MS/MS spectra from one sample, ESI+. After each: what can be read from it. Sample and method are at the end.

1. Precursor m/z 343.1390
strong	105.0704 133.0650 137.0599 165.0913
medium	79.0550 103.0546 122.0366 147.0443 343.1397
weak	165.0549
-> The ion is C16H23O8+. Energy setting: 27.5.
Peak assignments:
  343.1397 = precursor
  165.0913 = C10H13O2+
  165.0549 = C9H9O3+
  147.0443 = C9H7O2+
  137.0599 = C8H9O2+
  133.0650 = C9H9O+
  105.0704 = C8H9+
  103.0546 = C8H7+
  79.0550 = C6H7+

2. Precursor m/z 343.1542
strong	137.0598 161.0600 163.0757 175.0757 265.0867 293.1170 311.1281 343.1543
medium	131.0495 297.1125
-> The ion is C20H23O5+. Energy setting: 27.5.
Peak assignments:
  343.1543 = precursor
  311.1281 = C19H19O4+ (CH4O lost)
  297.1125 = C18H17O4+ (C2H6O lost)
  293.1170 = C19H17O3+ (CH6O2 lost)
  265.0867 = C17H13O3+ (C3H10O2 lost)
  175.0757 = C11H11O2+
  163.0757 = C10H11O2+
  161.0600 = C10H9O2+
  137.0598 = C8H9O2+
  131.0495 = C9H7O+

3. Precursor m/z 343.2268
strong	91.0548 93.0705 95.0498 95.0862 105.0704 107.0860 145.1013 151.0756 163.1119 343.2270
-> Level 3: related to the [M+H]+ ion of Tibolone, C#CC1(O)CCC2C3C(C)CC4=C(CCC(=O)C4)C3CCC21C, with +CH2O (+30.0106 Da). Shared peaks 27, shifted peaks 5. Ion C22H31O3+, neutral C22H30O3. The formula is firmer than the structure. Energy setting: 27.5.
Peak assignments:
  343.2270 = precursor
  163.1119 = C11H15O+
  151.0756 = C9H11O2+
  145.1013 = C11H13+
  107.0860 = C8H11+
  105.0704 = C8H9+
  95.0862 = C7H11+
  95.0498 = C6H7O+
  93.0705 = C7H9+
  91.0548 = C7H7+

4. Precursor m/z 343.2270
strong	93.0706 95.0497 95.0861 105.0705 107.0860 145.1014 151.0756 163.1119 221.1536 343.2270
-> The ion is C22H31O3+. Energy setting: 27.5.
Peak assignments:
  343.2270 = precursor
  221.1536 = C14H21O2+
  163.1119 = C11H15O+
  151.0756 = C9H11O2+
  145.1014 = C11H13+
  107.0860 = C8H11+
  105.0705 = C8H9+
  95.0861 = C7H11+
  95.0497 = C6H7O+
  93.0706 = C7H9+

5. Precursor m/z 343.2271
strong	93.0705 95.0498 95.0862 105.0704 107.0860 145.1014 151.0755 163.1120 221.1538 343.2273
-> The ion is C22H31O3+. Energy setting: 27.5.
Peak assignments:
  343.2273 = precursor
  221.1538 = C14H21O2+
  163.1120 = C11H15O+
  151.0755 = C9H11O2+
  145.1014 = C11H13+
  107.0860 = C8H11+
  105.0704 = C8H9+
  95.0862 = C7H11+
  95.0498 = C6H7O+
  93.0705 = C7H9+

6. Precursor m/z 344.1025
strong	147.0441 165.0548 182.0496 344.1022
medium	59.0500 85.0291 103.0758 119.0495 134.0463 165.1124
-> Likely formula C12H17N5O5S ([M+H]+, ion C12H18N5O5S+). Class: Purine nucleosides. Energy setting: 27.5.
Ranked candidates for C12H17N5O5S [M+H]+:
  CSc1nc(N)c2ncn(C3OC(CO)C(O)C(O)C3O)c2n1 (in silico) (0.09)
  CSc1nc(N)c2ncn(C3OC(C(O)CO)C(O)C3O)c2n1 (in silico) (0.07)
  CSc1nc(N)nc2c1ncn2C1OC(CO)C(O)C(O)C1O (in silico) (0.04)
  something else (0.80)
Peak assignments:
  344.1022 = precursor
  182.0496 = C6H8N5S+
  165.0548 = C9H9O3+
  147.0441 = C9H7O2+
  134.0463 = C5H4N5+
  119.0495 = C8H7O+
  103.0758 = C5H11O2+
  85.0291 = C4H5O2+
  59.0500 = C3H7O+

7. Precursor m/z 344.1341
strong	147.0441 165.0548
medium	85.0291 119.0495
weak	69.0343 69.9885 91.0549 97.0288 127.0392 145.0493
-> Likely formula C15H18O8 ([M+NH4]+, ion C15H22NO8+). Class: Organooxygen compounds. Energy setting: 27.5.
Ranked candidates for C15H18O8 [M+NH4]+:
  O=C(O)C=Cc1ccc(OC2OC(CO)C(O)C(O)C2O)cc1 (0.30)
  Coumaroyl Hexoside, O=C(C=Cc1ccc(O)cc1)OC1OC(CO)C(O)C(O)C1O (0.08)
  O=C(O)C=Cc1ccccc1OC1OC(CO)C(O)C(O)C1O (0.05)
  something else (0.57)
Peak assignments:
  165.0548 = C9H9O3+
  147.0441 = C9H7O2+
  119.0495 = C8H7O+
  91.0549 = C7H7+
  85.0291 = C4H5O2+

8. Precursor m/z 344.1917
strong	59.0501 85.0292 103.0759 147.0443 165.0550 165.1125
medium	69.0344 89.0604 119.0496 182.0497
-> Likely formula C13H26O9 ([M+NH4]+, ion C13H30NO9+). Class: Organooxygen compounds. Energy setting: 27.5.
Ranked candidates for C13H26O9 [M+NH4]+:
  COCCOCCOCCOC1OC(CO)C(O)C(O)C1O (in silico) (0.21)
  something else (0.79)
Peak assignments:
  165.1125 = C7H17O4+
  165.0550 = C9H9O3+
  147.0443 = C9H7O2+
  119.0496 = C8H7O+
  103.0759 = C5H11O2+
  89.0604 = C4H9O2+
  85.0292 = C4H5O2+
  69.0344 = C4H5O+
  59.0501 = C3H7O+

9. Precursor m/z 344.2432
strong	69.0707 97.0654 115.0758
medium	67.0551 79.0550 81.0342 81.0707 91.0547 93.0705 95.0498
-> Likely formula C18H30O5 ([M+NH4]+, ion C18H34NO5+). Energy setting: 27.5.
Peak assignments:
  115.0758 = C6H11O2+
  97.0654 = C6H9O+
  95.0498 = C6H7O+
  93.0705 = C7H9+
  91.0547 = C7H7+
  81.0707 = C6H9+
  81.0342 = C5H5O+
  79.0550 = C6H7+
  69.0707 = C5H9+
  67.0551 = C5H7+

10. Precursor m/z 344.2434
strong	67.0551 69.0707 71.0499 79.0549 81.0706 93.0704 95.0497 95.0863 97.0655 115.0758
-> Likely formula C18H30O5 ([M+NH4]+, ion C18H34NO5+). Energy setting: 27.5.
Peak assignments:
  115.0758 = C6H11O2+
  97.0655 = C6H9O+
  95.0863 = C7H11+
  95.0497 = C6H7O+
  93.0704 = C7H9+
  81.0706 = C6H9+
  79.0549 = C6H7+
  71.0499 = C4H7O+
  69.0707 = C5H9+
  67.0551 = C5H7+

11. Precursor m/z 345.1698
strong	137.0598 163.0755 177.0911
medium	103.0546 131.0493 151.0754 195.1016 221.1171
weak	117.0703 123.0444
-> The ion is C20H25O5+. Energy setting: 27.5.
Peak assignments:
  221.1171 = C13H17O3+
  195.1016 = C11H15O3+
  177.0911 = C11H13O2+
  163.0755 = C10H11O2+
  151.0754 = C9H11O2+
  137.0598 = C8H9O2+
  131.0493 = C9H7O+
  123.0444 = C7H7O2+
  117.0703 = C9H9+
  103.0546 = C8H7+

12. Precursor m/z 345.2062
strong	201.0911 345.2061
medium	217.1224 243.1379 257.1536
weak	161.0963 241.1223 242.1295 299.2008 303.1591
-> The ion is C21H29O4+. Class: Prenol lipids. Energy setting: 27.5.
Peak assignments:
  345.2061 = precursor
  303.1591 = C18H23O4+ (C3H6 lost)
  299.2008 = C20H27O2+ (CH2O2 lost)
  257.1536 = C17H21O2+ (C4H8O2 lost)
  243.1379 = C16H19O2+
  241.1223 = C16H17O2+
  217.1224 = C14H17O2+
  201.0911 = C13H13O2+
  161.0963 = C11H13O+

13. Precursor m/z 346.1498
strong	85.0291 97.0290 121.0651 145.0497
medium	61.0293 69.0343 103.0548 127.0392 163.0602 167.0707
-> Likely formula C15H20O8 ([M+NH4]+, ion C15H24NO8+). Energy setting: 27.5.
Ranked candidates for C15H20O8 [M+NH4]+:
  3-phenyllactyl-glucose, O=C(OC1OC(CO)C(O)C(O)C1O)C(O)Cc1ccccc1 (0.14)
  O=C(O)C(Cc1ccccc1)OC1OC(CO)C(O)C(O)C1O (in silico) (0.06)
  O=C(O)C(COC1OC(CO)C(O)C(O)C1O)c1ccccc1 (0.03)
  something else (0.77)
Peak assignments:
  167.0707 = C9H11O3+
  163.0602 = C6H11O5+
  145.0497 = C6H9O4+
  127.0392 = C6H7O3+
  121.0651 = C8H9O+
  103.0548 = C8H7+
  97.0290 = C5H5O2+
  85.0291 = C4H5O2+
  69.0343 = C4H5O+
  61.0293 = C2H5O2+

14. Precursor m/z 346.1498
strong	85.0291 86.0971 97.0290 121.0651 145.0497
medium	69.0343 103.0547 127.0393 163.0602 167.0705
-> The ion is C15H24NO8+. Energy setting: 27.5.
Peak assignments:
  167.0705 = C9H11O3+
  163.0602 = C6H11O5+
  145.0497 = C6H9O4+
  127.0393 = C6H7O3+
  121.0651 = C8H9O+
  103.0547 = C8H7+
  97.0290 = C5H5O2+
  85.0291 = C4H5O2+
  69.0343 = C4H5O+

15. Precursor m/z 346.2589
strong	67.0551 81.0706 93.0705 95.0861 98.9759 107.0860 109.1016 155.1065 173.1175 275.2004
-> Likely formula C18H32O5 ([M+NH4]+, ion C18H36NO5+). Class: Fatty Acyls. Energy setting: 27.5.
Peak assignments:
  275.2004 = C18H27O2+ (H9NO3 lost)
  173.1175 = C9H17O3+
  155.1065 = C9H15O2+
  109.1016 = C8H13+
  107.0860 = C8H11+
  95.0861 = C7H11+
  93.0705 = C7H9+
  81.0706 = C6H9+
  67.0551 = C5H7+

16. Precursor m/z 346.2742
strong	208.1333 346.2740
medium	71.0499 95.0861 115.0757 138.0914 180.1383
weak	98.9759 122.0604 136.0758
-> The ion is C22H36NO2+. Energy setting: 27.5.
Peak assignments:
  346.2740 = precursor
  208.1333 = C12H18NO2+
  180.1383 = C11H18NO+
  138.0914 = C8H12NO+
  115.0757 = C6H11O2+
  95.0861 = C7H11+
  71.0499 = C4H7O+

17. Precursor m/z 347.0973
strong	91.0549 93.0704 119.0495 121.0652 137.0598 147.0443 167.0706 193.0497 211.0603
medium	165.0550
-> Ion formula probably C14H19O10+. Energy setting: 27.5.
Peak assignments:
  211.0603 = C10H11O5+
  193.0497 = C10H9O4+
  167.0706 = C9H11O3+
  165.0550 = C9H9O3+
  147.0443 = C9H7O2+
  137.0598 = C8H9O2+
  121.0652 = C8H9O+
  119.0495 = C8H7O+
  93.0704 = C7H9+
  91.0549 = C7H7+

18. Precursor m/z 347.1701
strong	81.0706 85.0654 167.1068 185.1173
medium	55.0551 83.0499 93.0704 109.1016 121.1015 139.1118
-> Likely formula C16H26O8 ([M+H]+, ion C16H27O8+). Energy setting: 27.5.
Peak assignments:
  185.1173 = C10H17O3+
  167.1068 = C10H15O2+
  139.1118 = C9H15O+
  121.1015 = C9H13+
  109.1016 = C8H13+
  93.0704 = C7H9+
  85.0654 = C5H9O+
  83.0499 = C5H7O+
  81.0706 = C6H9+
  55.0551 = C4H7+

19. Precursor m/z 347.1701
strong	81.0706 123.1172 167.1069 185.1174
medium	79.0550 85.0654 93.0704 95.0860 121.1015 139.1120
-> Likely formula C16H26O8 ([M+H]+, ion C16H27O8+). Energy setting: 27.5.
Peak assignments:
  185.1174 = C10H17O3+
  167.1069 = C10H15O2+
  139.1120 = C9H15O+
  123.1172 = C9H15+
  121.1015 = C9H13+
  95.0860 = C7H11+
  93.0704 = C7H9+
  85.0654 = C5H9O+
  81.0706 = C6H9+
  79.0550 = C6H7+

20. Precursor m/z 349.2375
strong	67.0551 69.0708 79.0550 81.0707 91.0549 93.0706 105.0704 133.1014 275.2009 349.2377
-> The ion is C21H33O4+. Energy setting: 27.5.
Ranked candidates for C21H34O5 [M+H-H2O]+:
  CCC=CCC1C(=O)C=CC1CCCCCCCC(=O)OCC(O)CO (0.38)
  something else (0.62)
Peak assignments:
  349.2377 = precursor
  275.2009 = C18H27O2+ (C3H6O2 lost)
  133.1014 = C10H13+
  105.0704 = C8H9+
  93.0706 = C7H9+
  91.0549 = C7H7+
  81.0707 = C6H9+
  79.0550 = C6H7+
  69.0708 = C5H9+
  67.0551 = C5H7+

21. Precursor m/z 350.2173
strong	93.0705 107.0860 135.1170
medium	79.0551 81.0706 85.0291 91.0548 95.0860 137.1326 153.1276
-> Likely formula C16H28O7 ([M+NH4]+, ion C16H32NO7+). Class: Prenol lipids. Energy setting: 27.5.
Ranked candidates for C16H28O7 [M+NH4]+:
  CC(C)C1(OC2OC(CO)C(O)C(O)C2O)CC=C(CO)CC1 (0.05)
  CC(C)=CCC(O)C(C)=CCOC1OC(CO)C(O)C(O)C1O (0.05)
  something else (0.90)
Peak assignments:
  153.1276 = C10H17O+
  137.1326 = C10H17+
  135.1170 = C10H15+
  107.0860 = C8H11+
  95.0860 = C7H11+
  93.0705 = C7H9+
  91.0548 = C7H7+
  85.0291 = C4H5O2+
  81.0706 = C6H9+
  79.0551 = C6H7+

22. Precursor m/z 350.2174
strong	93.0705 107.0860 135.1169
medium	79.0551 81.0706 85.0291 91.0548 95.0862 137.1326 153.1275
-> Likely formula C16H28O7 ([M+NH4]+, ion C16H32NO7+). Class: Prenol lipids. Energy setting: 27.5.
Ranked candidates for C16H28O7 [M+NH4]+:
  CC(C)C1(OC2OC(CO)C(O)C(O)C2O)CC=C(CO)CC1 (0.05)
  CC(C)=CCC(O)C(C)=CCOC1OC(CO)C(O)C(O)C1O (0.05)
  something else (0.90)
Peak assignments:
  153.1275 = C10H17O+
  137.1326 = C10H17+
  135.1169 = C10H15+
  107.0860 = C8H11+
  95.0862 = C7H11+
  93.0705 = C7H9+
  91.0548 = C7H7+
  85.0291 = C4H5O2+
  81.0706 = C6H9+
  79.0551 = C6H7+

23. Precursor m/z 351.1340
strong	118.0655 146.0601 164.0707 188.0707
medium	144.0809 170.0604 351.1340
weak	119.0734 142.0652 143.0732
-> Likely formula C20H18N2O4 ([M+H]+, ion C20H19N2O4+). Energy setting: 27.5.
Peak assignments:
  351.1340 = precursor
  188.0707 = C11H10NO2+
  170.0604 = C11H8NO+
  164.0707 = C9H10NO2+
  146.0601 = C9H8NO+
  144.0809 = C10H10N+
  118.0655 = C8H8N+

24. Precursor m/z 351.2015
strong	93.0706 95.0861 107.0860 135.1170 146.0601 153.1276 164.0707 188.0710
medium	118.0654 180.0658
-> The ion is C16H31O8+. Energy setting: 27.5.
Ranked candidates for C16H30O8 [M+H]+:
  p-Menthane-2,8,9-triol 9-glucoside, CC1CCC(C(C)(O)COC2OC(CO)C(O)C(O)C2O)CC1O (0.05)
  p-Menthane-1,2,8-triol 8-glucoside, CC1(O)CCC(C(C)(C)OC2OC(CO)C(O)C(O)C2O)CC1O (0.04)
  distyloside A, CC(C)(O)C1CCC(C)(OC2OC(CO)C(O)C(O)C2O)C(O)C1 (0.04)
  CC(C)(O)C1CCC(C)(O)C(OC2OC(CO)C(O)C(O)C2O)C1 (0.03)
  something else (0.84)
Peak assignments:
  153.1276 = C10H17O+
  135.1170 = C10H15+
  107.0860 = C8H11+
  95.0861 = C7H11+
  93.0706 = C7H9+

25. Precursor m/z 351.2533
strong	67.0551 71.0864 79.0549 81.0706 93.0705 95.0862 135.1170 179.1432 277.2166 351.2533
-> The ion is C21H35O4+. Energy setting: 27.5.
Peak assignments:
  351.2533 = precursor
  277.2166 = C18H29O2+ (C3H6O2 lost)
  179.1432 = C12H19O+
  135.1170 = C10H15+
  95.0862 = C7H11+
  93.0705 = C7H9+
  81.0706 = C6H9+
  79.0549 = C6H7+
  71.0864 = C5H11+
  67.0551 = C5H7+

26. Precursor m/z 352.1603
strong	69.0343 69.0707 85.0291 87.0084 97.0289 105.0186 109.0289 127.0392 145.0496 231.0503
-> Likely formula C14H22O9 ([M+NH4]+, ion C14H26NO9+). Energy setting: 27.5.
Ranked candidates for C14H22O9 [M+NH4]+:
  CC(C)=CCOC1OC(COC(=O)CC(=O)O)C(O)C(O)C1O (in silico) (0.10)
  C=CC(C)(C)OC1OC(COC(=O)CC(=O)O)C(O)C(O)C1O (in silico) (0.04)
  something else (0.86)
Peak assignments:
  145.0496 = C6H9O4+
  127.0392 = C6H7O3+
  109.0289 = C6H5O2+
  105.0186 = C3H5O4+
  97.0289 = C5H5O2+
  87.0084 = C3H3O3+
  85.0291 = C4H5O2+
  69.0707 = C5H9+
  69.0343 = C4H5O+

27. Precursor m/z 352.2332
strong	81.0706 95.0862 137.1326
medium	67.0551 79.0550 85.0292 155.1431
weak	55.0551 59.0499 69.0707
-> Likely formula C16H30O7 ([M+NH4]+, ion C16H34NO7+). Energy setting: 27.5.
Peak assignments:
  155.1431 = C10H19O+
  137.1326 = C10H17+
  95.0862 = C7H11+
  85.0292 = C4H5O2+
  81.0706 = C6H9+
  79.0550 = C6H7+
  69.0707 = C5H9+
  67.0551 = C5H7+

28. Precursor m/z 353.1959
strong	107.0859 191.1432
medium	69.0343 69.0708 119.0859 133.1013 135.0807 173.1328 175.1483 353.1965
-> The ion is C19H29O6+. Energy setting: 27.5.
Peak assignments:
  353.1965 = precursor
  191.1432 = C13H19O+
  175.1483 = C13H19+
  173.1328 = C13H17+
  135.0807 = C9H11O+
  133.1013 = C10H13+
  119.0859 = C9H11+
  107.0859 = C8H11+
  69.0708 = C5H9+
  69.0343 = C4H5O+

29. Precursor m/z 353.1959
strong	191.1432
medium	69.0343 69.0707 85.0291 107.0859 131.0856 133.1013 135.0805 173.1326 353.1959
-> The ion is C19H29O6+. Energy setting: 27.5.
Peak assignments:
  353.1959 = precursor
  191.1432 = C13H19O+
  173.1326 = C13H17+
  135.0805 = C9H11O+
  133.1013 = C10H13+
  131.0856 = C10H11+
  107.0859 = C8H11+
  85.0291 = C4H5O2+
  69.0707 = C5H9+
  69.0343 = C4H5O+

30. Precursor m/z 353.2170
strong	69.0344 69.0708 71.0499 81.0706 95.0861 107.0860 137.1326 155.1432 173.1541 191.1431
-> Likely formula C16H32O8 ([M+H]+, ion C16H33O8+). Class: Fatty Acyls. Energy setting: 27.5.
Peak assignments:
  191.1431 = C13H19O+
  173.1541 = C10H21O2+
  155.1432 = C10H19O+
  137.1326 = C10H17+
  107.0860 = C8H11+
  95.0861 = C7H11+
  81.0706 = C6H9+
  71.0499 = C4H7O+
  69.0708 = C5H9+
  69.0344 = C4H5O+

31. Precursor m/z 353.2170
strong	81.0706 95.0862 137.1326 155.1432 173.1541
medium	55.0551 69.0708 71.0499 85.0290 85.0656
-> Likely formula C16H32O8 ([M+H]+, ion C16H33O8+). Class: Fatty Acyls. Energy setting: 27.5.
Peak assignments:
  173.1541 = C10H21O2+
  155.1432 = C10H19O+
  137.1326 = C10H17+
  95.0862 = C7H11+
  85.0656 = C5H9O+
  85.0290 = C4H5O2+
  81.0706 = C6H9+
  71.0499 = C4H7O+
  69.0708 = C5H9+
  55.0551 = C4H7+

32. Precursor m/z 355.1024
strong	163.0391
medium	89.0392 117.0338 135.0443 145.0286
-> Neutral formula C16H18O9 ([M+H]+); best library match Chlorogenic Acid, SMILES O=C(C=Cc1ccc(O)c(O)c1)OC1CC(O)(C(=O)O)CC(O)C1O. Could also be Cryptochlorogenic acid (O=C(C=Cc1ccc(O)c(O)c1)OC1C(O)CC(O)(C(=O)O)CC1O). Belongs to Organic oxygen compounds > Organooxygen compounds. Energy setting: 27.5.
Peak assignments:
  163.0391 = C9H7O3+
  145.0286 = C9H5O2+
  135.0443 = C8H7O2+
  117.0338 = C8H5O+
  89.0392 = C7H5+

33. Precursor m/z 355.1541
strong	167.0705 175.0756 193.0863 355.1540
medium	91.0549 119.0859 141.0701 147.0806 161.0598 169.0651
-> The ion is C21H23O5+. Energy setting: 27.5.
Peak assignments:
  355.1540 = precursor
  193.0863 = C11H13O3+
  175.0756 = C11H11O2+
  169.0651 = C12H9O+
  167.0705 = C9H11O3+
  161.0598 = C10H9O2+
  147.0806 = C10H11O+
  141.0701 = C11H9+
  119.0859 = C9H11+
  91.0549 = C7H7+

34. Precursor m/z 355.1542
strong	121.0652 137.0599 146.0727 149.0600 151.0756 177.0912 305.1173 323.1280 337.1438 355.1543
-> The ion is C21H23O5+. Energy setting: 27.5.
Peak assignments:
  355.1543 = precursor
  337.1438 = C21H21O4+ (H2O lost)
  323.1280 = C20H19O4+ (CH4O lost)
  305.1173 = C20H17O3+ (CH6O2 lost)
  177.0912 = C11H13O2+
  151.0756 = C9H11O2+
  149.0600 = C9H9O2+
  146.0727 = C10H10O+•
  137.0599 = C8H9O2+
  121.0652 = C8H9O+

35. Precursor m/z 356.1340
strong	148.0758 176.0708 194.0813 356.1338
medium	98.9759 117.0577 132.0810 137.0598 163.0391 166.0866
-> The ion is C16H22NO8+. Energy setting: 27.5.
Peak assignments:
  356.1338 = precursor
  194.0813 = C10H12NO3+
  176.0708 = C10H10NO2+
  166.0866 = C9H12NO2+
  163.0391 = C9H7O3+
  148.0758 = C9H10NO+
  137.0598 = C8H9O2+
  132.0810 = C9H10N+
  117.0577 = C8H7N+•

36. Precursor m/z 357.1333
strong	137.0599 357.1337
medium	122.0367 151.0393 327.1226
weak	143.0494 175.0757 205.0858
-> The ion is C20H21O6+. Energy setting: 27.5.
Ranked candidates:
  Pluviatilol, COc1cc(C2OCC3C(c4ccc5c(c4)OCO5)OCC23)ccc1O as [M+H]+ (0.30)
  6-hydroxypinoresinol, COc1cc(C2OCC3C2COC3(O)c2ccc(O)c(OC)c2)ccc1O as [M+H-H2O]+ (0.22)
  4alpha-hydroxypinoresinol, COc1cc(C2OC(O)C3C(c4ccc(O)c(OC)c4)OCC23)ccc1O as [M+H-H2O]+ (0.08)
  COc1cc(C2OCC3(OC3c3ccc(O)c(OC)c3)C2CO)ccc1O as [M+H-H2O]+ (0.05)
  something else (0.35)
Peak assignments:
  357.1337 = precursor
  327.1226 = C19H19O5+ (CH2O lost)
  151.0393 = C8H7O3+
  143.0494 = C10H7O+
  137.0599 = C8H9O2+

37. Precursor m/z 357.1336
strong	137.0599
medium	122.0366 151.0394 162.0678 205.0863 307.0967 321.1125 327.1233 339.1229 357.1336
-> The ion is C20H21O6+. Energy setting: 27.5.
Peak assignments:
  357.1336 = precursor
  339.1229 = C20H19O5+ (H2O lost)
  327.1233 = C19H19O5+ (CH2O lost)
  321.1125 = C20H17O4+ (2 H2O lost)
  307.0967 = C19H15O4+ (CH6O2 lost)
  205.0863 = C12H13O3+
  162.0678 = C10H10O2+•
  151.0394 = C8H7O3+
  137.0599 = C8H9O2+

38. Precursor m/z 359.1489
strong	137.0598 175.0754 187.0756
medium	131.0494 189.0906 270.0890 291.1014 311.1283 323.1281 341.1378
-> Formula C20H22O6, ion [M+H]+. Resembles pinoresinol (COc1cc(C2OCC3C(c4ccc(O)c(OC)c4)OCC23)ccc1O) but not peak for peak; possibly an isomer. Belongs to Lignans, neolignans and related compounds / Furanoid lignans. Energy setting: 27.5.
Peak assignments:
  323.1281 = C20H19O4+ (2 H2O lost)
  311.1283 = C19H19O4+ (CH4O2 lost)
  291.1014 = C19H15O3+ (CH8O3 lost)
  270.0890 = C16H14O4+•
  189.0906 = C12H13O2+
  187.0756 = C12H11O2+
  175.0754 = C11H11O2+
  137.0598 = C8H9O2+

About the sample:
Organism listed for the study: Forsythia viridissima
Instrument: Q Exactive
Data set: Reference metabolome of Forsythia viridissima, several tissues, redundant spectra removed
